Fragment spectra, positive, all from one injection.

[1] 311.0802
68.050[0.066]|92.049[0.055] <C6H6N+>|108.044[0.385] <C6H6NO+>|154.061[0.041] <C6H8N3O2+>|155.069[0.050]|156.011[0.705] <C6H6NO2S+>|156.077[0.861] <C6H10N3O2+>|173.058[0.036]
218.023[0.126] <C6H8N3O4S+ (loss of C6H7N)>|245.103[0.165] <C12H13N4O2+ (loss of H2O2S)>|311.080[1.000] <C12H15N4O4S+ (precursor)>
Annotation: Neutral formula C12H14N4O4S ([M+H]+); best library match Sulfadimethoxine, SMILES COc1cc(NS(=O)(=O)c2ccc(N)cc2)nc(OC)n1. Could also be Sulfadoxine (COc1ncnc(NS(=O)(=O)c2ccc(N)cc2)c1OC). Retention time: 218 s.

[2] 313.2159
81.070[0.061] <C6H9+>|85.065[0.533] <C5H9O+>|107.050[0.045] <C7H7O+>|107.086[0.139] <C8H11+>|119.085[0.053] <C9H11+>|121.101[0.088] <C9H13+>|133.101[0.068] <C10H13+>|157.101[0.081] <C12H13+>
159.117[0.050] <C12H15+>|225.164[0.189] <C17H21+ (loss of C4H8O2)>|248.900[0.041]|253.087[0.047]|267.101[0.057]|285.184[0.390] <C19H25O2+ (loss of C2H4)>|286.190[0.059]|295.097[0.136]
295.205[0.306] <C21H27O+ (loss of H2O)>|313.216[1.000] <C21H29O2+ (precursor)>
Annotation: The ion is C21H29O2+. Estimated probability 1.00. Retention time: 213 s.

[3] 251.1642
81.070[0.066] <C6H9+>|93.070[0.081] <C7H9+>|95.085[0.033] <C7H11+>|107.085[0.055] <C8H11+>|109.101[0.042] <C8H13+>|111.081[0.051] <C7H11O+>|121.101[0.041] <C9H13+>|125.096[0.225] <C8H13O+>
131.086[0.076] <C10H11+>|135.081[0.064] <C9H11O+>|159.116[0.037] <C12H15+ (loss of C3H8O3)>|161.133[0.049] <C12H17+ (loss of C3H6O3)>|177.091[0.068] <C11H13O2+ (loss of C4H10O)>|187.149[0.195] <C14H19+ (loss of CH2O2 + H2O)>|205.159[0.233] <C14H21O+ (loss of CH2O2)>|230.807[0.040]
233.154[0.231] <C15H21O2+ (loss of H2O)>|251.163[1.000] <C15H23O3+ (precursor)>
Annotation: C15H23O3+; most likely C15H22O3 as [M+H]+. No structure assigned. Estimated probability 0.91. Retention time: 214 s.

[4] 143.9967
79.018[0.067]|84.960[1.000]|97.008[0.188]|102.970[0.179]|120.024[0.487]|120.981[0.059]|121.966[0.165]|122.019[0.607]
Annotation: No confident match or formula. Retention time: 207 s.

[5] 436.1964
62.060[0.392]|133.065[0.108] <C9H9O+>|165.091[0.086] <C10H13O2+>|193.086[1.000] <C11H13O3+>|194.093[0.306] <C11H14O3+•>
Annotation: Formula only (level 4): ion C22H30NO8+; adduct uncertain. Retention time: 205 s.

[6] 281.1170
107.049[0.068] <C7H7O+>|133.065[1.000] <C9H9O+>|149.059[0.081] <C9H9O2+>|245.096[0.074] <C18H13O+ (loss of 2 H2O)>|263.106[0.149] <C18H15O2+ (loss of H2O)>|281.117[0.211] <C18H17O3+ (precursor)>
Annotation: The ion is C18H17O3+. Class: Furanoid lignans. Estimated probability 0.98. Retention time: 215 s.

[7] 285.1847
56.069[0.048]|69.964[0.059]|81.070[0.083] <C6H9+>|107.086[0.081] <C8H11+>|114.047[0.062]|121.064[0.262] <C8H9O+>|123.044[0.137] <C7H7O2+>|147.044[1.000] <C9H7O2+>
156.866[0.075]|183.117[0.082] <C14H15+>|194.870[0.073]|225.164[0.292] <C17H21+ (loss of C2H4O2)>|285.185[0.600] <C19H25O2+ (precursor)>
Annotation: The ion is C19H25O2+. Estimated probability 0.96. Retention time: 214 s.

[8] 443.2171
72.081[0.045] <C4H10N+>|145.029[0.241] <C9H5O2+>|177.054[1.000] <C10H9O3+>|250.144[0.060] <C14H20NO3+>|267.170[0.350] <C14H23N2O3+>
Annotation: The ion is C24H31N2O6+. Estimated probability 0.95. Retention time: 217 s.

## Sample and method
Sample origin: Rattus
Acquired on: Q Exactive
Preparation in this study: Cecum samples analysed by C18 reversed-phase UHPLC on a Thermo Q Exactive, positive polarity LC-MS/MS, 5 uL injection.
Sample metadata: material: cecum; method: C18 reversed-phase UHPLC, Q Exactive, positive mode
Study: SEED - Rat Cecum
